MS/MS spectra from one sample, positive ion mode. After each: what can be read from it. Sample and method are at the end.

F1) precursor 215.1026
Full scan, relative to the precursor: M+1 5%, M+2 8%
180.0655;100[C9H10NO3+]  198.0761;96[C9H12NO4+]  162.0550;71[C9H8NO2+]  134.0601;41[C8H8NO+]  106.0656;36[C7H8N+]  136.0757;34[C8H10NO+]  124.0394;33[C6H6NO2+]  120.0447;26[C7H6NO+]  215.1031;25[precursor]  80.0502;21[C5H6N+]  118.0654;18[C8H8N+]  79.0549;17[C6H7+]  116.0709;15[C5H10NO2+]  138.0553;15[C7H8NO2+]  197.0922;15[C9H13N2O3+]  68.0502;12[C4H6N+]  70.0657;10[C4H8N+]  72.0816;8[C4H10N+]  123.0557;7[C6H7N2O+]  108.0808;7[C7H10N+]  94.0655;7[C6H8N+]  108.0449;6[C6H6NO+]  137.0710;5[C7H9N2O+]  150.0553;4  119.0495;2  91.0547;2  86.0609;2  152.0710;2
Best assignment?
The ion is C9H15N2O4+. tR 7.7 min.

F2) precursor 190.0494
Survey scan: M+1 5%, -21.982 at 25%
162.0551;100[C9H8NO2+]  116.0499;14[C8H6N+]  144.0445;7[C9H6NO+]  134.0602;6[C8H8NO+]  92.0500;3  89.0392;3[C7H5+]  148.0396;2
Identity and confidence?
[M+H]+, C10H7NO3, O=C(O)c1cc(=O)c2ccccc2[nH]1, Kynurenic acid [level 2] The isomer 1-oxo-1,2-dihydroisoquinoline-3-carboxylic acid (O=C(O)c1cc2ccccc2c(=O)[nH]1) fits about as well. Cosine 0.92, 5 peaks. tR 7.8 min.

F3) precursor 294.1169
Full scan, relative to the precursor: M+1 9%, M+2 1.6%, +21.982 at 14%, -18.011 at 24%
138.0550;100[C7H8NO2+]  276.1078;60[C11H18NO7+]  186.0762;59[C8H12NO4+]  168.0656;41[C8H10NO3+]  126.0551;32[C6H8NO2+]  96.0449;31[C5H6NO+]  144.0656;21[C6H10NO3+]  84.0450;16[C4H6NO+]  98.0606;9[C5H8NO+]  69.0342;8  248.1482;7  81.0342;6[C5H5O+]  97.0289;5[C5H5O2+]  56.0504;4  70.0659;3  109.0290;3[C6H5O2+]  53.0396;3  80.0501;3[C5H6N+]  132.1022;3  99.0446;3[C5H7O2+]  60.0454;3[C2H6NO+]  68.0504;3
Identity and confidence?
[M+H]+, C11H19NO8, CC(=O)NC1C(O)OC(CO)C(O)C1OC(C)C(=O)O, N-Acetylmuramic Acid [level 2]. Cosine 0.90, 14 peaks. tR 7.8 min.

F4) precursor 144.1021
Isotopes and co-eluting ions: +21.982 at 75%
144.1020;100[precursor]  98.0970;90[C6H12N+]  84.0815;14[C5H10N+]  70.0658;6[C4H8N+]  98.0606;4[C5H8NO+]  58.0660;2  56.0503;2
Best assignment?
The ion is C7H14NO2+. tR 7.9 min.

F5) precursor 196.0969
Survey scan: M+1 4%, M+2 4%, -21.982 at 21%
196.0967;100[precursor]  96.0450;59[C5H6NO+]  101.0602;24[C5H9O2+]  55.0551;18[C4H7+]  59.0500;4[C3H7O+]  83.0497;3[C5H7O+]  110.0604;3[C6H8NO+]  178.0861;3[C10H12NO2+]  122.0600;3[C7H8NO+]  87.0444;2  150.0550;2
Annotation?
The ion is C10H14NO3+. tR 7.9 min.
Structure candidates for C10H13NO3 [M+H]+, most likely first: 5-(4-oxo-1-pyridinyl)pentanoic acid, O=C(O)CCCCn1ccc(=O)cc1, p=0.14; O=C([O-])CCCC[n+]1cccc(O)c1 (in silico), p=0.03; not listed, p=0.83

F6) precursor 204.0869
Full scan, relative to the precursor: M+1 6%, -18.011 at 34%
186.0762;100[C8H12NO4+]  84.0451;31[C4H6NO+]  204.0869;27[precursor]  142.0502;21[C6H8NO3+]  130.0500;19[C5H8NO3+]  114.0554;12[C5H8NO2+]  68.0503;11[C4H6N+]  168.0660;6[C8H10NO3+]  140.0707;6[C7H10NO2+]  158.0813;4  94.0658;3  112.0759;3  186.0235;3
What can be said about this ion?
The ion is C8H14NO5+. Likely class: Carboxylic acids and derivatives. tR 7.9 min.

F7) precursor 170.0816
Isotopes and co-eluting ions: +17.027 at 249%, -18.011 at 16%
170.0811;100[precursor]  152.0706;89[C8H10NO2+]  108.0812;12[C7H10N+]  80.0501;10[C5H6N+]  135.0682;10[C8H9NO+•]  153.0742;8  93.0577;6  108.0447;6[C6H6NO+]  79.0549;4[C6H7+]  110.0606;4[C6H8NO+]  67.0550;4  124.0759;4[C7H10NO+]
What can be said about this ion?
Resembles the [M+H]+ spectrum of 5-acetyl-2,6-dimethyl-2,3-dihydro-1H-pyridin-4-one (CC(=O)C1=C(C)NC(C)CC1=O, m/z 168.1019); the precursor differs by +O -CH2. (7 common, 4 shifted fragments) Ion C8H12NO3+, neutral C8H11NO3. The scaffold is a hypothesis. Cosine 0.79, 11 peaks. tR 8.0 min.

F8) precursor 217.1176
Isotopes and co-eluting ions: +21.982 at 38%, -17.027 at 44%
217.1185;100[precursor]  116.0708;51[C5H10NO2+]  70.0659;24[C4H8N+]  199.1080;20[C9H15N2O3+]  74.0608;17[C3H8NO+]  84.0814;10[C5H10N+]  115.0868;8[C5H11N2O+]  154.0867;7[C8H12NO2+]  144.0811;7  181.0973;7[C9H13N2O2+]  109.0764;6  107.0610;5  56.0504;5[C3H6N+]  121.0764;4  107.8817;2  137.0715;2  77.9290;2  134.0845;1  171.1125;1[C8H15N2O2+]  154.1233;1  95.0610;1  199.1449;1  78.0812;1  159.0681;1  172.0616;1[C7H10NO4+]  78.0891;1  61.0296;1  72.0818;1[C4H10N+]
Identity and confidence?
C9H16N2O4, [M+H]+: H-thr-pro-oh or an isomer (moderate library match). N1(C(=O)C(N)C(C)O)CCCC1C(=O)O. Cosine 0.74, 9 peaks. tR 8.0 min.

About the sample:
Source: Homo sapiens
Instrument: Thermo Q Exactive HF hybrid Orbitrap
Material: feces
Clinical group: not peanut allergic (tolerant)
Sample: chromatography: HILIC; SeQuant ZIC-pHILIC (150 x 2.1 mm,5um); allergic infant: Tolerant 8 yrs
Project: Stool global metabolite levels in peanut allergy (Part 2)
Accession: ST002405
